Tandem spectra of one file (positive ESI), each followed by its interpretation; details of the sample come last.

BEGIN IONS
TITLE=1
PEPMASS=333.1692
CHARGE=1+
93.067 4
121.064 47 C8H9O+
122.063 3
123.071 3
135.077 5
147.081 9 C10H11O+
153.091 7 C9H13O2+
158.067 3
159.080 10 C11H11O+
160.086 3
161.095 10 C11H13O+
165.071 2
171.079 6 C12H11O+
173.093 9
179.084 3
187.110 3
209.093 5
213.123 3
225.130 5
227.139 11
228.145 3
237.129 5
241.120 3
241.159 11 C17H21O+
251.143 13 C18H19O+
252.142 4
269.154 68 C18H21O2+
270.158 12
271.128 2
287.163 100 C18H23O3+
288.164 11
297.148 14 C19H21O3+
298.153 5
315.156 10
316.167 3
333.170 39 precursor
END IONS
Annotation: Ion C19H25O5+, likely [M+H]+ of C19H24O5; structure open. Confidence 0.99. Observed at 218 s.

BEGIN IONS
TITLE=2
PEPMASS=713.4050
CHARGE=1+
121.065 5 C8H9O+
133.099 3
135.080 6 C9H11O+
137.095 3
147.080 7 C10H11O+
159.081 2
159.117 1
161.094 2
165.090 2
171.080 2
173.097 5 C12H13O+
174.101 1
177.126 3
185.132 2
189.129 3
197.096 2
199.111 2
203.143 4 C14H19O+
225.127 6 C16H17O+
241.119 3
253.159 6 C18H21O+
265.159 11 C19H21O+
266.165 2
267.173 2
269.191 2
293.191 13 C21H25O+
294.192 3
311.201 18 C21H27O2+
312.203 4
321.182 2
339.195 65 C22H27O3+
340.198 21
341.204 3
357.206 100 C22H29O4+
358.210 23
359.213 5
END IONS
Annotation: The ion is C44H57O8+. Class: Steroids and steroid derivatives. Confidence 0.94. Observed at 247 s.

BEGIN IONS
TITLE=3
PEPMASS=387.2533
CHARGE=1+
82.071 9
103.036 10
107.085 13 C8H11+
121.063 30
147.081 37 C10H11O+
149.129 16
153.095 9
155.949 12
161.091 14
171.077 13
172.990 14
173.095 51 C12H13O+
173.130 9
182.154 11
189.122 14
193.122 9 C12H17O2+
203.124 9
207.136 13 C13H19O2+
213.120 14
216.870 12
217.154 9
218.157 12
235.168 77 C15H23O2+
237.175 9
249.085 10
303.202 13
307.206 9 C22H27O+
321.220 9 C23H29O+
331.205 14
351.233 21 C24H31O2+
367.229 34
369.243 100 C24H33O3+
370.245 26
385.231 17
385.335 10
387.254 52 precursor
END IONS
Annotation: The ion is C24H35O4+. Confidence 0.99. Observed at 273 s.
Structure candidates for C24H34O4 [M+H]+, most likely first: 7alpha-Hydroxy-3-oxochola-1,4-dien-24-oic Acid, CC(CCC(=O)O)C1CCC2C3C(O)CC4=CC(=O)C=CC4(C)C3CCC12C 0.09; CC(C)CC(=O)C1(O)CCC2C3CCC4=CC(=O)C=CC4(C)C3C(O)CC21C 0.06; CCC(=O)OC1C(C)CC2C3CCC4=CC(=O)C=CC4(C)C3C(O)CC21CC 0.04; none of these 0.81

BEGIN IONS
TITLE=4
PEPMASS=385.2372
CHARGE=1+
105.068 4
121.064 30 C8H9O+
133.101 5 C10H13+
135.080 20 C9H11O+
147.080 21 C10H11O+
147.116 6 C11H15+
149.096 4
159.079 9
161.096 5 C11H13O+
161.133 7 C12H17+
171.082 10
171.114 4
173.095 14 C12H13O+
175.112 3
187.110 4
189.130 4
195.137 5 C12H19O2+
199.112 9 C14H15O+
199.146 5 C15H19+
207.140 9
211.110 4
213.130 4
225.126 8 C16H17O+
227.145 4
233.152 5 C15H21O2+
241.161 4
321.221 13 C23H29O+
331.204 11 C24H27O+
332.208 4
337.218 5
339.231 6 C23H31O2+
349.216 35 C24H29O2+
350.217 5
367.226 100 C24H31O3+
368.231 22
385.235 11 precursor
END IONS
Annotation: The ion is C24H33O4+. Confidence 0.99. Observed at 274 s.

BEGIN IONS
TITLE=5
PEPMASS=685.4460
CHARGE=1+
75.063 3
121.064 23 C8H9O+
123.114 2
133.086 3
135.079 5 C9H11O+
135.117 11 C10H15+
144.036 2
147.079 7
149.129 5
161.094 4
171.138 4
173.097 6
175.112 3
199.147 3
201.019 3
225.136 2
267.168 4
269.190 16 C19H25O+
270.195 4
297.219 15 C21H29O+
298.169 3
304.881 3
307.206 8 C22H27O+
308.208 3
315.039 2
325.216 17 C22H29O2+
326.221 3
330.659 2
343.132 12 C23H19O3+
343.227 100 C22H31O3+
344.157 2
344.228 26
345.233 4
375.197 2
629.413 2
685.450 2 precursor
END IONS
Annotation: The ion is C44H61O6+. Confidence 0.93. Observed at 300 s.

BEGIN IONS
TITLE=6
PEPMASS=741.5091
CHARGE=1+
89.059 3
121.065 25 C8H9O+
122.068 4
135.078 3
145.100 2
147.080 3
148.084 3
149.133 3
161.094 8
165.141 2
171.080 3
173.095 4 C12H13O+
175.113 3
175.148 2
177.115 3
201.125 3
213.165 2
237.184 6 C15H25O2+
249.183 2
250.194 2
263.197 4
294.106 2
325.164 2
335.238 13 C24H31O+
353.248 18 C24H33O2+
354.253 3
371.162 8 C25H23O3+
371.257 100 C24H35O3+
372.263 21
373.268 4
385.176 4
737.481 4
738.411 3
738.482 3
739.529 2
741.511 4 precursor
END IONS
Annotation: The ion is C48H69O6+. Confidence 0.99. Observed at 339 s.

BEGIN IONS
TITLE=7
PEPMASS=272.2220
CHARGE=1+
90.054 100 C3H8NO2+
91.053 9 C7H7+
118.917 9
136.933 8
172.125 8
226.252 9
248.945 6
254.254 6
255.087 12
END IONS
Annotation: Ion C15H30NO3+, likely [M+H]+ of C15H29NO3; structure open. Confidence 0.95. Observed at 343 s.
Structure candidates for C15H29NO3 [M+H]+, most likely first: N-Dodecanoyl-N-methylglycine, CCCCCCCCCCCC(=O)N(C)CC(=O)O 0.30; 2-(dodecanoylamino)propanoic acid, CCCCCCCCCCCC(=O)NC(C)C(=O)O 0.03; none of these 0.67

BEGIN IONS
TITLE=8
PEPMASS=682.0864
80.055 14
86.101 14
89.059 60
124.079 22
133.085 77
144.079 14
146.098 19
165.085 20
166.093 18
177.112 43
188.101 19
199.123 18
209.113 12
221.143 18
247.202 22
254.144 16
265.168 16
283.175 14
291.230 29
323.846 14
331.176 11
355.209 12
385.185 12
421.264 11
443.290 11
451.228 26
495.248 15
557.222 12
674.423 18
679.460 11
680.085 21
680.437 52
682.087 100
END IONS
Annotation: Unknown. Observed at 368 s.

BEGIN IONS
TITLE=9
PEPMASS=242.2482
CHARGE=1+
79.054 4 C6H7+
85.100 26 C6H13+
99.117 10 C7H15+
209.135 5
242.248 100 precursor
END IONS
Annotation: The ion is C15H32NO+. Confidence 0.99. Observed at 417 s.

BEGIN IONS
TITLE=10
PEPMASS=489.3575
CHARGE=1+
135.078 14
145.096 6
146.105 13
147.114 18
148.119 6
149.101 9
162.135 7
167.081 6
171.133 8
173.138 9
191.103 7
195.136 6
202.162 7
215.183 7
227.147 6
237.223 6
245.152 14 C16H21O2+
251.002 6
261.185 6 C17H25O2+
309.257 42 C23H33+
309.310 7
331.675 7
336.839 7
337.256 16
355.264 100 C24H35O2+
356.261 32
357.178 6
357.277 28 C24H37O2+
363.234 7
373.278 18
374.276 10
453.343 8
471.339 16
472.351 12 C30H48O4+•
473.359 9
487.358 15
END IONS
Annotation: The ion is C30H49O5+. Confidence 0.96. Observed at 439 s.

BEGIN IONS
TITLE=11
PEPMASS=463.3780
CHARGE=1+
83.086 6 C6H11+
84.087 6
105.073 7
117.092 16 C6H13O2+
119.049 8 C8H7O+
119.087 7
124.077 8
126.092 7
131.084 8 C10H11+
137.123 7
149.095 20 C10H13O+
159.111 6
165.091 41 C10H13O2+
165.166 6
179.106 14 C11H15O2+
190.098 6
191.105 14 C12H15O2+
223.097 8 C12H15O4+
223.123 8
225.037 7
231.135 9
242.166 6
254.973 6
261.182 6
300.208 9
331.251 6
345.288 9
399.377 7
401.760 9
412.313 7
427.358 100 C29H47O2+
428.356 44
429.371 11
447.238 12
461.317 9
461.363 8
END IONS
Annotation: The ion is C29H51O4+. Confidence 0.91. Observed at 447 s.

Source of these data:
Sample origin: Homo sapiens
Instrument: maXis
Study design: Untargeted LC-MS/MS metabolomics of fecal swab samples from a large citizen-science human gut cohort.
Material: feces
Clinical group: healthy
Extract: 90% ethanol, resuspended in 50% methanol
Title: AmericanGut3K dataset
Tags: Fecal
Accession: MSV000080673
